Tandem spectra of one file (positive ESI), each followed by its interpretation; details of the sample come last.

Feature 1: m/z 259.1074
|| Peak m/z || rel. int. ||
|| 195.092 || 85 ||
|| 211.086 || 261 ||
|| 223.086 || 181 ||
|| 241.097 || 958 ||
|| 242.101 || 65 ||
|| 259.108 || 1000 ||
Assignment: Peaks explained: 241.097 C14H13N2O2+, 223.086 C14H11N2O+, 211.086 C13H11N2O+, 195.092 C13H11N2+. Ion C14H15N2O3+, likely [M+H]+ of C14H14N2O3; structure open. Class: Harmala alkaloids. Retention 114 s.
Structure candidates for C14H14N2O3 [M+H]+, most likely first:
- Pyridindolol, OCc1cc2c([nH]c3ccccc32)c(C(O)CO)n1 (30%)
- OCC(O)C(O)c1nccc2c1[nH]c1ccccc12 (in silico) (8%)
- none of these (62%)

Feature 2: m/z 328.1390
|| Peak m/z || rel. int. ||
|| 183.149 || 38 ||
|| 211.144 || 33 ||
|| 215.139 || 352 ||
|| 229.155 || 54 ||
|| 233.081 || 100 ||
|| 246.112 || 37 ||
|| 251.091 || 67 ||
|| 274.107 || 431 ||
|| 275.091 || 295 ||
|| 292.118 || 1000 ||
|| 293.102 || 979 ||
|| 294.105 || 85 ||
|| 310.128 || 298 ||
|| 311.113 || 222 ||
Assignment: Peaks explained: 311.113 C15H19O7+, 310.128 C15H20NO6+, 293.102 C15H17O6+, 292.118 C15H18NO5+, 275.091 C15H15O5+, 274.107 C15H16NO4+. Ion formula C15H22NO7+; adduct and structure open. Retention 114 s.

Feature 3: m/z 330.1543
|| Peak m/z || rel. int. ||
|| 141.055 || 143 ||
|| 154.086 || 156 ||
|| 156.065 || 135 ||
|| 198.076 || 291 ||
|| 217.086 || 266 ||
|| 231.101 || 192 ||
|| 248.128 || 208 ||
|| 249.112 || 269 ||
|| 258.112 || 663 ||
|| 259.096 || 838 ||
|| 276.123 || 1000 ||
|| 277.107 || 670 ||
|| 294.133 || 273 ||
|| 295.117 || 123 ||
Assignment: Assigned ions: 276.123 C15H18NO4+, 259.096 C15H15O4+. Ion formula C15H24NO7+; adduct and structure open. Retention 123 s.

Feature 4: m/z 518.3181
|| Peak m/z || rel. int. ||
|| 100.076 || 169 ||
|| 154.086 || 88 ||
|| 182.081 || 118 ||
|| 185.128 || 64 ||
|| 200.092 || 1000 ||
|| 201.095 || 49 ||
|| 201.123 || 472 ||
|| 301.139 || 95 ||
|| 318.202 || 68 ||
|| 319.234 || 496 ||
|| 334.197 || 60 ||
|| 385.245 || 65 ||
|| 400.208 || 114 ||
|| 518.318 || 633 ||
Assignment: Ion C23H44N5O8+, likely [M+H]+ of C23H43N5O8; structure open. Retention 124 s.
Structure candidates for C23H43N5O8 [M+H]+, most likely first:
- NCCCCCN(O)C(=O)CCC(=O)NCCCCCN(O)C(=O)CCC(=O)NCCCCC(=O)O (in silico) (9%)
- CC(C)C(NC(=O)CCC(=O)N(O)CCCCCNC(=O)CCC(=O)N(O)CCCCCN)C(=O)O (in silico) (8%)
- none of these (83%)

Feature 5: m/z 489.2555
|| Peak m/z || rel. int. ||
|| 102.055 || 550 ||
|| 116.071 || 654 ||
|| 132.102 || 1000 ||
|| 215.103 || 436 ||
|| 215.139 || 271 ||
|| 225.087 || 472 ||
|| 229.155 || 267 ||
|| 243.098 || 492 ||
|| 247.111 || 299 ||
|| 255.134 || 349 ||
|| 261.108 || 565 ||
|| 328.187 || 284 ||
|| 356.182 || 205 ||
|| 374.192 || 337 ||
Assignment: Ion C21H37N4O9+, likely [M+H]+ of C21H36N4O9; structure open. Retention 127 s.

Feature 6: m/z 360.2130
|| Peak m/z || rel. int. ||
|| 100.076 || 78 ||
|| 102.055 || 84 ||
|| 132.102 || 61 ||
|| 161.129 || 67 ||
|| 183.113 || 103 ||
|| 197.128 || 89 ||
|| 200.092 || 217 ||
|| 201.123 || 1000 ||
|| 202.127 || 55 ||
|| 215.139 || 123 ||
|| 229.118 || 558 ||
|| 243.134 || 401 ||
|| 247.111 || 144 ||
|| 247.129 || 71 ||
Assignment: Main product ions: 243.134 C11H19N2O4+, 229.118 C10H17N2O4+, 201.123 C9H17N2O3+. Ion C16H30N3O6+, likely [M+H]+ of C16H29N3O6; structure open. Retention 129 s.

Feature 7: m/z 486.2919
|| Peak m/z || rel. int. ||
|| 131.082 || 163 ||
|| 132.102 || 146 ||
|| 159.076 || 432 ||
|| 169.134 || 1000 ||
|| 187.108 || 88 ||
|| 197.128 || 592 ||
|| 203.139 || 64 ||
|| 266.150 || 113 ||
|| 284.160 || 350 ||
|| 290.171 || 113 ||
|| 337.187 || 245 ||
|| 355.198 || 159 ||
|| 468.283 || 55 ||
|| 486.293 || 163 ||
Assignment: Main product ions: 284.160 C13H22N3O4+, 197.128 C10H17N2O2+, 169.134 C9H17N2O+, 159.076 C6H11N2O3+. Ion C22H40N5O7+, likely [M+H]+ of C22H39N5O7; structure open. Class: Polypeptides. Retention 130 s.
Structure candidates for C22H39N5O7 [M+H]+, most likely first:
- CC(C)CC(NC(=O)C(C)NC(=O)C(CO)NC(=O)C(NC(=O)C1CCCN1)C(C)C)C(=O)O (in silico) (13%)
- CCC(C)C(NC(=O)C(C)NC(=O)C(CO)NC(=O)C(NC(=O)C1CCCN1)C(C)C)C(=O)O (in silico) (5%)
- none of these (82%)

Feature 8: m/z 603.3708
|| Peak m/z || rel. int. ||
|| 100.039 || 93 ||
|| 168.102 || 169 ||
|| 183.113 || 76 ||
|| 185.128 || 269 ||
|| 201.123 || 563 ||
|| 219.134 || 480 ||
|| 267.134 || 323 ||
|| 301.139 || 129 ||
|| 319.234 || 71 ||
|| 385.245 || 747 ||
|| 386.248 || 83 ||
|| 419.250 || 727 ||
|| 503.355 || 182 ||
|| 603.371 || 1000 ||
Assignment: Fragment formulas: 419.250 C18H35N4O7+, 201.123 C9H17N2O3+. Ion C27H51N6O9+, likely [M+H]+ of C27H50N6O9; structure open. Retention 132 s.
Structure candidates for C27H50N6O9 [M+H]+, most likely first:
- NCCCCCNC(=O)CCC(=O)N(O)CCCCCNC(=O)CCC(=O)N(O)CCCCCNC(=O)CCC(=O)O (in silico) (12%)
- none of these (88%)

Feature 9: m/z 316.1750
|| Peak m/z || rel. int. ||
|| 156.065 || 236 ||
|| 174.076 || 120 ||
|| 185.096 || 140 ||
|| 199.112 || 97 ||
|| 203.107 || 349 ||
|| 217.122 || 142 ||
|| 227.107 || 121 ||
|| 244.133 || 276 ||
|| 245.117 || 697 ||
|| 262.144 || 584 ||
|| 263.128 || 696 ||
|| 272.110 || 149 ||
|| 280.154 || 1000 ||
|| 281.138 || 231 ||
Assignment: Fragment formulas: 280.154 C15H22NO4+, 263.128 C15H19O4+, 245.117 C15H17O3+. Ion C15H26NO6+, likely [M+H]+ of C15H25NO6; structure open. Retention 132 s.

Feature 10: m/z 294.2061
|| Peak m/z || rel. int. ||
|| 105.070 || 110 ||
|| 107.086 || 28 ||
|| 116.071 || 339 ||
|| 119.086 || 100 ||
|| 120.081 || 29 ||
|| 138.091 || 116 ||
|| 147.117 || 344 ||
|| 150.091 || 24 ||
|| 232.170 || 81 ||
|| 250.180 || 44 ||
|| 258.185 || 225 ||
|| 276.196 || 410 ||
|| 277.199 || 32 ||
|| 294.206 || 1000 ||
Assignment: Assigned ions: 276.196 C17H26NO2+, 258.185 C17H24NO+, 147.117 C11H15+, 116.071 C5H10NO2+. Ion formula C17H28NO3+; adduct and structure open. Retention 134 s.

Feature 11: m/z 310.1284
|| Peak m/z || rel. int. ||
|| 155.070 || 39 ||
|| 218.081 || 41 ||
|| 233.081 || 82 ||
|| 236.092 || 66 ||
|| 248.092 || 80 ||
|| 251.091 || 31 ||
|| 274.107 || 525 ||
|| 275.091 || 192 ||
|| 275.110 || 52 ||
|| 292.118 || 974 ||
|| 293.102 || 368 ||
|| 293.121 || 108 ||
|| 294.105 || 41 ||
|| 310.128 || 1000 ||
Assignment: Fragments: 292.118 C15H18NO5+, 274.107 C15H16NO4+. Ion formula C15H20NO6+; adduct and structure open. Retention 134 s.

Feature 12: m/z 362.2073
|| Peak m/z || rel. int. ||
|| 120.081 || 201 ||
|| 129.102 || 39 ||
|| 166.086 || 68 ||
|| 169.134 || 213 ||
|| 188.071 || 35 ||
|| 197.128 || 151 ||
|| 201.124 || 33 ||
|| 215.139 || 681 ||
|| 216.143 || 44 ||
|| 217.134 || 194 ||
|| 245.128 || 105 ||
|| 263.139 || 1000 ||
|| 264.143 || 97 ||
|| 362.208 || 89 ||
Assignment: Ion C19H28N3O4+, likely [M+H]+ of C19H27N3O4; structure open. Retention 153 s.
Structure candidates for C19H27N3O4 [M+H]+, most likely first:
- Val-Pro-Phe, CC(C)C(N)C(=O)N1CCCC1C(=O)NC(Cc1ccccc1)C(=O)O (49%)
- Val-Phe-Pro, CC(C)C(N)C(=O)NC(Cc1ccccc1)C(=O)N1CCCC1C(=O)O (4%)
- Phe-Pro-Val, CC(C)C(NC(=O)C1CCCN1C(=O)C(N)Cc1ccccc1)C(=O)O (4%)
- none of these (43%)

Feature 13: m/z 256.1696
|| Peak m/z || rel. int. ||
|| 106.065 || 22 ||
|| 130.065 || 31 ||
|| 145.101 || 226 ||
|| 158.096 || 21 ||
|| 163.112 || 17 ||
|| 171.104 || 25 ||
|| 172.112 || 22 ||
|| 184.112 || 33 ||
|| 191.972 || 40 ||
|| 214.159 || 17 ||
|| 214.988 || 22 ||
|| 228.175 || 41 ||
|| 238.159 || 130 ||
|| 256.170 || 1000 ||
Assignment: Fragments: 238.159 C17H20N+, 145.101 C11H13+. Ion formula C17H22NO+; adduct and structure open. Retention 154 s.

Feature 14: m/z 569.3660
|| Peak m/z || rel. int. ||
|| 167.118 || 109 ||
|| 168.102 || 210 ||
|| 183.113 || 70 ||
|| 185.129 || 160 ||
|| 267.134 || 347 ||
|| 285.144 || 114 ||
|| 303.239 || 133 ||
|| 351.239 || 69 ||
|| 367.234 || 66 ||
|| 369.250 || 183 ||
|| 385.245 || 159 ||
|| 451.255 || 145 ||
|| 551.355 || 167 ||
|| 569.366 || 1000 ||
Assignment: Main product ions: 551.355 C27H47N6O6+, 369.250 C18H33N4O4+, 267.134 C13H19N2O4+, 168.102 C9H14NO2+. Ion C27H49N6O7+, likely [M+H]+ of C27H48N6O7; structure open. Retention 155 s.

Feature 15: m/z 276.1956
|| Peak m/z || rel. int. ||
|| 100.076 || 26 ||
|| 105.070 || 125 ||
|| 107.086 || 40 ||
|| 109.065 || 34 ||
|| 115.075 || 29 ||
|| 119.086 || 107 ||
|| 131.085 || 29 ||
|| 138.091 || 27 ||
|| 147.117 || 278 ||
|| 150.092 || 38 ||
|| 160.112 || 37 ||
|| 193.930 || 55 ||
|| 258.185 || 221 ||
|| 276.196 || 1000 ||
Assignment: Fragments: 258.185 C17H24NO+, 147.117 C11H15+. Ion formula C17H26NO2+; adduct and structure open. Retention 156 s.

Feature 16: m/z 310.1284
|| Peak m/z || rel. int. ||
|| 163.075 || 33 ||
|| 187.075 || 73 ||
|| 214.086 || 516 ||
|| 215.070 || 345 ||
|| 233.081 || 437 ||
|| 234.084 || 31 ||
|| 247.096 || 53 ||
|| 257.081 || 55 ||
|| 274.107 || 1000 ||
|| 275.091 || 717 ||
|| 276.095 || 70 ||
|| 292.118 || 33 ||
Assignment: Fragment formulas: 275.091 C15H15O5+, 274.107 C15H16NO4+. Ion formula C15H20NO6+; adduct and structure open. Retention 157 s.

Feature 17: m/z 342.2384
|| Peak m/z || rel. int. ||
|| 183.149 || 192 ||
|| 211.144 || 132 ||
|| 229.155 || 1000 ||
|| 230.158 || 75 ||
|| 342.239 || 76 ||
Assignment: Main product ions: 229.155 C11H21N2O3+, 211.144 C11H19N2O2+, 183.149 C10H19N2O+. Neutral formula C17H31N3O4 ([M+H]+); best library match diprotin A, SMILES CCC(C)C(N)C(=O)N1CCCC1C(=O)NC(C(=O)O)C(C)CC. Isomers are not excluded. Belongs to Organic acids and derivatives / Carboxylic acids and derivatives. Retention 157 s.

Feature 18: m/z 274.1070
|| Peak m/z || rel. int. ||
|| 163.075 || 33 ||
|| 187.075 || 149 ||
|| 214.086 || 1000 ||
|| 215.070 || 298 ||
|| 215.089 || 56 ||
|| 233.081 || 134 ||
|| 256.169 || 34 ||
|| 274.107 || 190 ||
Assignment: Fragment formulas: 215.070 C13H11O3+, 214.086 C13H12NO2+. Ion formula C15H16NO4+; adduct and structure open. Retention 158 s.

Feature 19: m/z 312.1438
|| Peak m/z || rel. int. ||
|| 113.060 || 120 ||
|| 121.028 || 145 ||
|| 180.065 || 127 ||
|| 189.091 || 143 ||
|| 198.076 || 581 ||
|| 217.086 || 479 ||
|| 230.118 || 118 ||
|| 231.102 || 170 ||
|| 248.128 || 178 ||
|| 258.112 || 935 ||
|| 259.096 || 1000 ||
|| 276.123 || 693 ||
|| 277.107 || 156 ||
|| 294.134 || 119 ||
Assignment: Fragments: 276.123 C15H18NO4+, 259.096 C15H15O4+, 258.112 C15H16NO3+. Ion formula C15H22NO6+; adduct and structure open. Retention 162 s.

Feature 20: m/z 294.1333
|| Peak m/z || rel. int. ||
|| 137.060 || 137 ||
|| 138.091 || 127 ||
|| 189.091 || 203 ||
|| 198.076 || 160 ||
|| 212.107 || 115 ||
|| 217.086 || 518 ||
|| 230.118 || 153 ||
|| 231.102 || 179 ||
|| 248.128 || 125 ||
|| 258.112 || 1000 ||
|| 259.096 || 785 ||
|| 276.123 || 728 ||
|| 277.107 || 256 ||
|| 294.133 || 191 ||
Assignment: Fragments: 276.123 C15H18NO4+, 259.096 C15H15O4+, 258.112 C15H16NO3+, 217.086 C13H13O3+. Ion formula C15H20NO5+; adduct and structure open. Retention 164 s.

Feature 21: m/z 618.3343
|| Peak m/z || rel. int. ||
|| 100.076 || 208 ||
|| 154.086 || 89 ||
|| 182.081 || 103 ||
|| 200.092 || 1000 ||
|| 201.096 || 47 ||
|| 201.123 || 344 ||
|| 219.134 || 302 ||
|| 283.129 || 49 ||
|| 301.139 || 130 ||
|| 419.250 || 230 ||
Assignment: Main product ions: 201.123 C9H17N2O3+, 200.092 C9H14NO4+. Ion C27H48N5O11+, likely [M+H]+ of C27H47N5O11; structure open. Class: Fatty Acyls. Retention 167 s.

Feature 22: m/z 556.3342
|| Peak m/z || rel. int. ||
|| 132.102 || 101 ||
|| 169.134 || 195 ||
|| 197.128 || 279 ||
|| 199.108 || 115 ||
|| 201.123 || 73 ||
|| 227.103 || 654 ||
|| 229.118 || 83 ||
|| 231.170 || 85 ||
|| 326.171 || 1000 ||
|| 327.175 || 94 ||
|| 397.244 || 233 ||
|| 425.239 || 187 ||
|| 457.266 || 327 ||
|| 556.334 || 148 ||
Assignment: Main product ions: 326.171 C15H24N3O5+, 227.103 C10H15N2O4+. Ion C26H46N5O8+, likely [M+H]+ of C26H45N5O8; structure open. Retention 171 s.
Structure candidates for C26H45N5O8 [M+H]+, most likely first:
- CC(C)CC(NC(=O)C(NC(=O)C(CCC(=O)O)NC(=O)C1CCCN1C(=O)C(N)C(C)C)C(C)C)C(=O)O (in silico) (9%)
- CCC(C)C(NC(=O)C(NC(=O)C(CCC(=O)O)NC(=O)C1CCCN1C(=O)C(N)C(C)C)C(C)C)C(=O)O (in silico) (6%)
- none of these (85%)

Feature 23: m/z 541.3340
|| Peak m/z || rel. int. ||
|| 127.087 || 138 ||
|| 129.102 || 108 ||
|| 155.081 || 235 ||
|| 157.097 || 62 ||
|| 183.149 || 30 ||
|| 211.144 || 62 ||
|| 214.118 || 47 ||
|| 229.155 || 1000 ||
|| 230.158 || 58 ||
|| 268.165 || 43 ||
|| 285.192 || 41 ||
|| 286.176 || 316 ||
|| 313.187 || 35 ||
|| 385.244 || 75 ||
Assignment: Fragments: 286.176 C13H24N3O4+, 229.155 C11H21N2O3+, 155.081 C7H11N2O2+. Ion C25H45N6O7+, likely [M+H]+ of C25H44N6O7; structure open. Class: Polypeptides. Retention 177 s.

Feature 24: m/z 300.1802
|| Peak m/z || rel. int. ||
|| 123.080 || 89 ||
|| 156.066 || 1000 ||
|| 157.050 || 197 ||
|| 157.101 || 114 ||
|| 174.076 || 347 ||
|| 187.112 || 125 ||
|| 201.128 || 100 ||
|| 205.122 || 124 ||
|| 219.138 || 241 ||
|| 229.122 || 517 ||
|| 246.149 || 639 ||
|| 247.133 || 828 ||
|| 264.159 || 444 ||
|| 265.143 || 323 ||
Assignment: Fragment formulas: 247.133 C15H19O3+, 246.149 C15H20NO2+, 229.122 C15H17O2+, 156.066 C7H10NO3+. Ion formula C15H26NO5+; adduct and structure open. Retention 179 s.

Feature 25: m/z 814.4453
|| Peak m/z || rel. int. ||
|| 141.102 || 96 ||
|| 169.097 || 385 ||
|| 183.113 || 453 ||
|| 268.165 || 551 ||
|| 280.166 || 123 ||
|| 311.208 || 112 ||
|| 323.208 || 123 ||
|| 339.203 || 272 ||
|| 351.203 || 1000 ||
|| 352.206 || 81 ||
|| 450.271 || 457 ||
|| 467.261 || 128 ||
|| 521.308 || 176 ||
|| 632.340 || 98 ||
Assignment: Main product ions: 323.208 C16H27N4O3+, 311.208 C15H27N4O3+, 280.166 C14H22N3O3+, 268.165 C13H22N3O3+, 183.113 C9H15N2O2+, 169.097 C8H13N2O2+. Ion C39H60N9O10+, likely [M+H]+ of C39H59N9O10; structure open. Class: Carboxylic acids and derivatives. Retention 183 s.

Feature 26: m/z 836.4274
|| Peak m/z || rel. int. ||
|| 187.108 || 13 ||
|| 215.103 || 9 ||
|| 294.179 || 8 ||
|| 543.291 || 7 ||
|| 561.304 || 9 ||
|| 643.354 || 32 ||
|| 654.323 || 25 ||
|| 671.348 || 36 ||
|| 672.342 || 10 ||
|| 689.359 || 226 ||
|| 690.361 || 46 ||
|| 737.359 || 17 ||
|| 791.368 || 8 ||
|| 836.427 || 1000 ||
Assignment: Ion C39H59N9NaO10+, likely [M+Na]+ of C39H59N9O10; structure open. Class: Carboxylic acids and derivatives. This ion alone may not settle the call. Retention 183 s.

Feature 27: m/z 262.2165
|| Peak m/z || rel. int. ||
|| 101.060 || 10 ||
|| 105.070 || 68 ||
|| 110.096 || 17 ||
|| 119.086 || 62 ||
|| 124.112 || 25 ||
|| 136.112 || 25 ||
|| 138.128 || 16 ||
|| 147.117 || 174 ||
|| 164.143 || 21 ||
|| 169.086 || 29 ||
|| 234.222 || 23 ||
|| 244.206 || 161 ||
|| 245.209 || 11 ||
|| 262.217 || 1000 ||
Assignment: Peaks explained: 244.206 C17H26N+, 147.117 C11H15+, 105.070 C8H9+. Ion formula C17H28NO+; adduct and structure open. Retention 184 s.

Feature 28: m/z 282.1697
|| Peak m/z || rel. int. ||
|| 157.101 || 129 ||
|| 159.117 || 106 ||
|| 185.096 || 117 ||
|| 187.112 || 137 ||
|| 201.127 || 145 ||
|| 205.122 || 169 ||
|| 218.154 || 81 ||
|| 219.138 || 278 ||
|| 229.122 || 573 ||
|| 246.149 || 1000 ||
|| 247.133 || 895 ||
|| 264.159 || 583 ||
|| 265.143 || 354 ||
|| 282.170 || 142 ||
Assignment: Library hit: Cycloheximide; C15H23NO4; [M+H]+; CC1CC(C)C(=O)C(C(O)CC2CC(=O)N=C(O)C2)C1. (Organoheterocyclic compounds / Piperidines). Retention 186 s.

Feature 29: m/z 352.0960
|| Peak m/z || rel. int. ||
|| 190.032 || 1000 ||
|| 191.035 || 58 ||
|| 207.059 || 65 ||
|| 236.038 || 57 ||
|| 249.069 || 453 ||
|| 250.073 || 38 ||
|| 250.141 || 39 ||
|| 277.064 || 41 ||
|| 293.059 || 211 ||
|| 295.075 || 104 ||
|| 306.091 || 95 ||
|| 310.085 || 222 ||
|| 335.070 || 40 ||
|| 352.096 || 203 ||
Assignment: Peaks explained: 310.085 C13H16N3O4S+, 293.059 C13H13N2O4S+, 249.069 C12H13N2O2S+, 190.032 C10H8NOS+. Ion C15H18N3O5S+, likely [M+H]+ of C15H17N3O5S; structure open. Class: Carboxylic acids and derivatives. Retention 190 s.

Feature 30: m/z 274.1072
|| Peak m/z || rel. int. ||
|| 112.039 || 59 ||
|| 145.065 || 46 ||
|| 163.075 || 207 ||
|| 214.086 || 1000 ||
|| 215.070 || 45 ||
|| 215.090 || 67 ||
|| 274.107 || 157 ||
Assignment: Main product ions: 214.086 C13H12NO2+, 163.075 C10H11O2+, 145.065 C10H9O+, 112.039 C5H6NO2+. Ion formula C15H16NO4+; adduct and structure open. Retention 191 s.

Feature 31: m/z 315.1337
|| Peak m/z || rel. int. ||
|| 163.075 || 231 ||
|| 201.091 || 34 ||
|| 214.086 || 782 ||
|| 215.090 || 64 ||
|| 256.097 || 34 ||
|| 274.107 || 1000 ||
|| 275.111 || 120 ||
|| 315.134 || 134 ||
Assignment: Fragment formulas: 274.107 C15H16NO4+, 214.086 C13H12NO2+, 163.075 C10H11O2+. Tentative composition C17H19N2O4+. Retention 191 s.

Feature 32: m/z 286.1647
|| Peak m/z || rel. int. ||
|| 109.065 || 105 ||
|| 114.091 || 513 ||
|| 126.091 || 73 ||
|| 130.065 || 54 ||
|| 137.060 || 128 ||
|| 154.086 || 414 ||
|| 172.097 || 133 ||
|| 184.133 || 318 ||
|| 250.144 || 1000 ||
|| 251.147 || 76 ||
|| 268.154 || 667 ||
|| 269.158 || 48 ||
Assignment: Ion C14H24NO5+, likely [M+H]+ of C14H23NO5; structure open. Retention 198 s.
Structure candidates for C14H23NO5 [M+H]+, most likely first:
- CCC=C(C)C(=O)NCC(=O)C(C)C(O)C(C)C(=O)O (18%)
- none of these (82%)

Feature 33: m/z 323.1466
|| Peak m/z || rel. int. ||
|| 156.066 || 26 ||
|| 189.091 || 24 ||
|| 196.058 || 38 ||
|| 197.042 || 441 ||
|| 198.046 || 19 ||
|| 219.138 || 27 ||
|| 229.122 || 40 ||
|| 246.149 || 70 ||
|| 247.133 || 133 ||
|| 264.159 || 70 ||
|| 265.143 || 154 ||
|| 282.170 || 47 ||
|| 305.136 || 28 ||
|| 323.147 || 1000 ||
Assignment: Ion C15H24NaO6+, likely [M+Na]+ of C15H24O6; structure open. Retention 216 s.

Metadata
Sample origin: Streptomyces sp.
Mass spectrometer: Q Exactive
Medium: ISP-2 agar
Extract: methanol
Method: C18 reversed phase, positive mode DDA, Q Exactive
Material: culture extract
Time: 14 days
Study: 100 actinobacteria strains in ISP-2 media
